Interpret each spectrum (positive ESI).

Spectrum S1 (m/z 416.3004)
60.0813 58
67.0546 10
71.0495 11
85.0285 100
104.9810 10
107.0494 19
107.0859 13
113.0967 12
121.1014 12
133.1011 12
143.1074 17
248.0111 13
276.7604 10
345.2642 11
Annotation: Lipid: CAR 15:1;O2 (C22H41NO6, [M+H]+). Observed at 213 s.

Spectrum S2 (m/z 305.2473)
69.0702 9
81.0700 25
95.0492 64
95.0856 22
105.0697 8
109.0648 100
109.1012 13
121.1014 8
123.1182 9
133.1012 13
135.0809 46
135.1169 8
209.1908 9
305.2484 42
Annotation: Best ion formula, uncertain: C20H33O2+. Confidence 0.85. Observed at 211 s.

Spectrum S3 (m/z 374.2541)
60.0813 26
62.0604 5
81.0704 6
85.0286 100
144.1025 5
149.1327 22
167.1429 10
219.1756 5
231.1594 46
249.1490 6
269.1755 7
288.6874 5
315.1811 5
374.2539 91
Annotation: CAR 12:1;O2, C19H35NO6, [M+H]+; acylcarnitine by its class-specific fragments. Observed at 230 s.

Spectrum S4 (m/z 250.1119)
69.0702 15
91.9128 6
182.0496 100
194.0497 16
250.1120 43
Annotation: Fragment formulas: 194.0497 C7H8N5S+, 182.0496 C6H8N5S+, 69.0702 C5H9+. Ion C11H16N5S+, likely [M+H]+ of C11H15N5S; structure open. Confidence 0.97. Observed at 252 s.
Possible structures for C11H15N5S [M+H]+ (probability): N-(3-methylbut-2-enyl)-2-methylsulfanyl-7H-purin-6-amine, CSc1nc(NCC=C(C)C)c2[nH]cnc2n1: 0.22; something else: 0.78

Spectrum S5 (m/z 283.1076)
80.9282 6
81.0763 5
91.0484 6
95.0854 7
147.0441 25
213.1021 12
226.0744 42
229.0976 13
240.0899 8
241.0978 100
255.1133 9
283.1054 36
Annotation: Best ion formula, uncertain: C16H15N2O3+. Another ion of the same compound would help confirm this. Confidence 0.67. Observed at 213 s.

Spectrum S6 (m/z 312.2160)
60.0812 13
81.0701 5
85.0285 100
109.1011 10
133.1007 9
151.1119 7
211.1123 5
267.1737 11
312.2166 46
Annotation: CAR 10:2, C17H29NO4, [M+H]+; acylcarnitine by its class-specific fragments. Observed at 240 s.

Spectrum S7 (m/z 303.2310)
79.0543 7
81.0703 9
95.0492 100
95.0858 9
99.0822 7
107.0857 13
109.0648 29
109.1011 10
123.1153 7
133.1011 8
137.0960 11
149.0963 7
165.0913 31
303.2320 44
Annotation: Fragments: 165.0913 C10H13O2+, 95.0492 C6H7O+. Ion formula C20H31O2+; adduct and structure open. Confidence 0.99. Observed at 222 s.

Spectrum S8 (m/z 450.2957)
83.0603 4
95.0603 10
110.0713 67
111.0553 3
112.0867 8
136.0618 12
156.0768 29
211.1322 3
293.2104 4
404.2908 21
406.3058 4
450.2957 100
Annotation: Ion C24H40N3O5+, likely [M+H]+ of C24H39N3O5; structure open. Class: Carboxylic acids and derivatives. Confidence 0.76. Observed at 232 s.

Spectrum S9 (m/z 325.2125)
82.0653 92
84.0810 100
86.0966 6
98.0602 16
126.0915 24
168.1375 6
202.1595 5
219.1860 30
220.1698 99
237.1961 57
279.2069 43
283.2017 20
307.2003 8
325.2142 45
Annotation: Peaks explained: 279.2069 C16H27N2O2+, 237.1961 C14H25N2O+, 220.1698 C14H22NO+, 219.1860 C14H23N2+, 84.0810 C5H10N+, 82.0653 C5H8N+. Ion formula C17H29N2O4+; adduct and structure open. Class: Carboxylic acids and derivatives. Confidence 0.99. Observed at 218 s.

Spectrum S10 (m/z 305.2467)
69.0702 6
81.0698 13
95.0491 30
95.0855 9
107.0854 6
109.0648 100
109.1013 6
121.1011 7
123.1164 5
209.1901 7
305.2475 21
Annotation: Main product ions: 109.0648 C7H9O+, 95.0855 C7H11+, 95.0491 C6H7O+, 81.0698 C6H9+. Best ion formula, uncertain: C20H33O2+. Confidence 0.85. Observed at 256 s.

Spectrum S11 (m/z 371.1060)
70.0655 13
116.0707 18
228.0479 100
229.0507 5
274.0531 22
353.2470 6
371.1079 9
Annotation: Ion formula C19H19N2O4S+; adduct and structure open. Class: Carboxylic acids and derivatives. Confidence 0.97. Observed at 269 s.

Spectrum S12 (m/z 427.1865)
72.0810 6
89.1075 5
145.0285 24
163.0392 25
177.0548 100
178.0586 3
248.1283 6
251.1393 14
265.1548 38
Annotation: Assigned ions: 265.1548 C14H21N2O3+, 177.0548 C10H9O3+. Ion C23H27N2O6+, likely [M+H]+ of C23H26N2O6; structure open. Class: Phenols. Confidence 1.00. Observed at 208 s.
Possible structures for C23H26N2O6 [M+H]+ (probability): COc1cc(C=CC(=O)NCCCCNC(=O)C=Cc2ccc(O)c(O)c2)ccc1O (in silico): 0.20; something else: 0.80

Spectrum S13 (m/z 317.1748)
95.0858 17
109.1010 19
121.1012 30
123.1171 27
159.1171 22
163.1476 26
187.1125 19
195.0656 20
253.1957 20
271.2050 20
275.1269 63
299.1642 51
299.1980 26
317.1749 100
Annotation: Peaks explained: 299.1642 C19H23O3+, 275.1269 C16H19O4+. Ion formula C19H25O4+; adduct and structure open. Confidence 1.00. Observed at 227 s.

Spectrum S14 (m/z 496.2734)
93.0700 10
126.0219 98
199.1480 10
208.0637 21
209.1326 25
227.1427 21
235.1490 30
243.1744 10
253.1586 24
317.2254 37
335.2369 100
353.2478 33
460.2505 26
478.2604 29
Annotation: Ion formula C26H42NO6S+; adduct and structure open. Class: Steroids and steroid derivatives. Confidence 1.00. Observed at 210 s.

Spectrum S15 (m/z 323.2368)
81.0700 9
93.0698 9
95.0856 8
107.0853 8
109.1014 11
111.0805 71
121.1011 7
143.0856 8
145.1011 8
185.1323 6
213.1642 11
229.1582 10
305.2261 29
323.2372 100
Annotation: Best ion formula, uncertain: C23H31O+. Confidence 0.83. Observed at 263 s.

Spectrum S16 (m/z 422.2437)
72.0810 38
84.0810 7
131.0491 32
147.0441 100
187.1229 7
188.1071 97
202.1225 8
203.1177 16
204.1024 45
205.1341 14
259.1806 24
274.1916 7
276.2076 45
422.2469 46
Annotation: Ion C25H32N3O3+, likely [M+H]+ of C25H31N3O3; structure open. Confidence 0.96. Observed at 209 s.

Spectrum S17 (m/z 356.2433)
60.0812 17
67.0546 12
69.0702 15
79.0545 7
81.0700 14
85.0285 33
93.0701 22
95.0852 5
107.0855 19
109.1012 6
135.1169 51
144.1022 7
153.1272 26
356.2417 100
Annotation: CAR 12:2;O, C19H33NO5, [M+H]+; acylcarnitine by its class-specific fragments. Observed at 252 s.

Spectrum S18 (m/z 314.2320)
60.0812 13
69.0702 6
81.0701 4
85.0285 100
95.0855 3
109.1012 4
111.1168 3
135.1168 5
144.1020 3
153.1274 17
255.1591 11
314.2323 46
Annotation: acylcarnitine; CAR 10:1; C17H31NO4; [M+H]+. Observed at 248 s.

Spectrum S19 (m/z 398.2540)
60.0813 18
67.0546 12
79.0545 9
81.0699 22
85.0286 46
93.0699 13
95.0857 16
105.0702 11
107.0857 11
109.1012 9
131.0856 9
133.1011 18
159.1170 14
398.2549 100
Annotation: [M+H]+ of CAR 14:3;O2, C21H35NO6 (rule-based lipid annotation). Observed at 222 s.

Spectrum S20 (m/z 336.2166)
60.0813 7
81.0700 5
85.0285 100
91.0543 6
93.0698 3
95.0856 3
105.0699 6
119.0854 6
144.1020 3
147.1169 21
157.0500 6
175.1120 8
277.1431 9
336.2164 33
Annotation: Ion formula C19H30NO4+; adduct and structure open. Class: Fatty Acyls. Confidence 1.00. Observed at 238 s.

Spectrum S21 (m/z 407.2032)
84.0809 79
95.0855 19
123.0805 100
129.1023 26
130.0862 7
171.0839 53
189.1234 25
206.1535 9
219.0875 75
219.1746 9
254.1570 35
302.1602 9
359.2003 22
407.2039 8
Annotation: Ion C18H35N2O4S2+, likely [M+H]+ of C18H34N2O4S2; structure open. Class: Carboxylic acids and derivatives. Confidence 0.93. Observed at 249 s.
Possible structures for C18H34N2O4S2 [M+H]+ (probability): CSCCC(CCCCC(=O)NCCCCC(NC(C)=O)C(=O)O)SC (in silico): 0.12; something else: 0.88

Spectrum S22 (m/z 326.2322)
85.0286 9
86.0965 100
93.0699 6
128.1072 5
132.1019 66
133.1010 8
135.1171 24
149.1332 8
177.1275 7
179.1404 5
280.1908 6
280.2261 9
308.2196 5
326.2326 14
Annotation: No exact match. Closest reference: FA 10:1 amide of leucine ([M+H]+ 284.2220), shifted by +42.0106 (+C2H2O). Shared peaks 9, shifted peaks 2. That gives C18H31NO4 ([M+H]+). The formula is firmer than the structure. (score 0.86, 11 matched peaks). Observed at 251 s.

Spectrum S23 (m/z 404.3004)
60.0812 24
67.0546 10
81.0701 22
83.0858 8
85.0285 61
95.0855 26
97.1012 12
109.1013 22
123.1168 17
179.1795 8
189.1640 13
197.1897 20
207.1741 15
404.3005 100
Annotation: Assigned ions: 95.0855 C7H11+, 85.0285 C4H5O2+, 81.0701 C6H9+, 60.0812 C3H10N+. acylcarnitine; CAR 14:0;O2; C21H41NO6; [M+H]+. Observed at 253 s.

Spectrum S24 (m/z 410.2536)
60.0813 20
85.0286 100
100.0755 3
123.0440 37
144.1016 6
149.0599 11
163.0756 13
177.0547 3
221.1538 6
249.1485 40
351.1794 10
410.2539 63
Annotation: Level 3: CAR 15:4;O2 | C22H35NO6 | [M+H]+. Observed at 226 s.

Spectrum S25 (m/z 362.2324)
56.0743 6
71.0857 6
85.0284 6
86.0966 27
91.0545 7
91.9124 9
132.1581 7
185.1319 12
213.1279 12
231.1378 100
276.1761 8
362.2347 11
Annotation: Peaks explained: 231.1378 C15H19O2+, 213.1279 C15H17O+, 185.1319 C14H17+, 91.0545 C7H7+, 86.0966 C5H12N+, 85.0284 C4H5O2+. Formula only (level 4): ion C21H32NO4+; adduct uncertain. Observed at 238 s.

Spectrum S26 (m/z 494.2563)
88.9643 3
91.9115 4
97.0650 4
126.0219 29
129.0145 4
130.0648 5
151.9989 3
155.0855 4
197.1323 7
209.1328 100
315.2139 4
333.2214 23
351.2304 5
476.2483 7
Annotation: Ion formula C26H40NO6S+; adduct and structure open. Class: Steroids and steroid derivatives. Confidence 0.96. Observed at 243 s.

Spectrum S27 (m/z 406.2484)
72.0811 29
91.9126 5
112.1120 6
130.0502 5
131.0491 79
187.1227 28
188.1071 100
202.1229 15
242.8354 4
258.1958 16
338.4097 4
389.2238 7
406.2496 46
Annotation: Assigned ions: 188.1071 C12H14NO+, 131.0491 C9H7O+, 72.0811 C4H10N+. Ion C25H32N3O2+, likely [M+H]+ of C25H31N3O2; structure open. Confidence 0.98. Observed at 243 s.
Possible structures for C25H31N3O2 [M+H]+ (probability): Maytenine, O=C(C=Cc1ccccc1)NCCCCNCCCNC(=O)C=Cc1ccccc1: 0.26; NCCCCN(CCCNC(=O)C=Cc1ccccc1)C(=O)C=Cc1ccccc1 (in silico): 0.07; something else: 0.67

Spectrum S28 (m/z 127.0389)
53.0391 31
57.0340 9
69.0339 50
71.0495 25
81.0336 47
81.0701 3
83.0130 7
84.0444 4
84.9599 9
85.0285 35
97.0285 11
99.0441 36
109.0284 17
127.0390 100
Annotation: Main product ions: 99.0441 C5H7O2+, 85.0285 C4H5O2+, 81.0336 C5H5O+, 69.0339 C4H5O+. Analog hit: Monomethyl glutaric acid | COC(=O)CCCC(=O)O | [M+H-H2O]+ | delta -2.0157 | -H2. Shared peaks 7, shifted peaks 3. Ion formula C6H7O3+. The link is tentative. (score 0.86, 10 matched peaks). Observed at 233 s.

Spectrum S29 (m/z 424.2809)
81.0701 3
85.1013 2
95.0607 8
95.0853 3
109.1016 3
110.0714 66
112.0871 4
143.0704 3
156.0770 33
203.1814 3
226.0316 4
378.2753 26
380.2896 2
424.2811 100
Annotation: Ion C22H38N3O5+, likely [M+H]+ of C22H37N3O5; structure open. Class: Carboxylic acids and derivatives. Confidence 0.91. Observed at 224 s.
Possible structures for C22H37N3O5 [M+H]+ (probability): O=C(O)CCCCCCCCCCCCCCC(=O)NC(Cc1cnc[nH]1)C(=O)O (in silico): 0.20; something else: 0.80

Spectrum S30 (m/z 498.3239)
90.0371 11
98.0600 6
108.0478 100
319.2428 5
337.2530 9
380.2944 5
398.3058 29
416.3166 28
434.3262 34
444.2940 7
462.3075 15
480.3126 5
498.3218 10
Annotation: Main product ions: 434.3262 C26H44NO4+, 108.0478 C3H10NOS+. Ion C27H48NO5S+, likely [M+H]+ of C27H47NO5S; structure open. Class: Steroids and steroid derivatives. Confidence 0.95. Observed at 240 s.
Possible structures for C27H47NO5S [M+H]+ (probability): CC(CCC(=O)NCCS(C)=O)C1CCC2C3C(O)CC4CC(O)CCC4(C)C3CC(O)C12C: 0.19; CC(CCC(=O)NCCS(C)=O)C1CCC2C3C(O)C(O)C4CC(O)CCC4(C)C3CCC12C (in silico): 0.11; something else: 0.70

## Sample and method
Organism: Mus musculus
Acquired on: Q Exactive
Preparation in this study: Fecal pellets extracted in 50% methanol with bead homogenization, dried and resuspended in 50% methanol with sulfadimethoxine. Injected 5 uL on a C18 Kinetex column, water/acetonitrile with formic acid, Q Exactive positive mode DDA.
Sample metadata: treatment: heat-killed Mycobacterium vaccae immunization (vs vehicle); strain: C57BL/6N; social defeat: SD; time: day 62; latitude and longitude as deposited: 40.10 N, 107.25 W; method: C18 reverse phase, positive mode, Q Exactive; setting: normal light:dark cycle; material: feces
Study: ONR Primary - Stool
